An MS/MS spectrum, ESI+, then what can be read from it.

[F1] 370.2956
(57.0728, 298)|(71.0857, 238) <C5H11+>|(85.1014, 156)|(89.0573, 373)|(121.0654, 1804) <C8H9O+>|(133.0850, 130)|(142.0807, 567)|(147.0777, 274)|(157.1019, 1444) <C12H13+>|(165.0937, 1097)|(183.1009, 229) <C10H15O3+>|(203.1412, 241)|(227.1283, 5312) <C12H19O4+>|(241.1081, 175)|(241.1433, 2184) <C13H21O4+>|(297.1992, 438)|(353.2684, 1658) <C21H37O4+ (loss of NH3)>|(370.2975, 10000) <C21H40NO4+ (precursor)>
-> Ion C21H40NO4+, likely [M+NH4]+ of C21H36O4; structure open. (p = 0.90). Elutes at 92 s.
Candidates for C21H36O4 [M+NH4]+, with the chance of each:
- 0.27 CCCCCCC(C)(C)c1ccc(OCCOCCOCCO)cc1
- 0.03 COCCOCCOCCOc1ccc(C(C)(C)CC(C)(C)C)cc1
- 0.70 other

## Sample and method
Organism or sample type: Rattus norvegicus
Study design: Rats selectively bred for low (LCR) or high (HCR) running capacity were sampled at rest or after 10 minutes of exercise. Mitochondria isolated from gastrocnemius muscle were profiled by lipidomics-style LC-MS. The design compares exercise versus rest and the two lines.
Treatment: 10 minutes exercise
Material: isolated skeletal muscle mitochondria (gastrocnemius)
Strain: low capacity runner (LCR)
Method: positive mode
Title: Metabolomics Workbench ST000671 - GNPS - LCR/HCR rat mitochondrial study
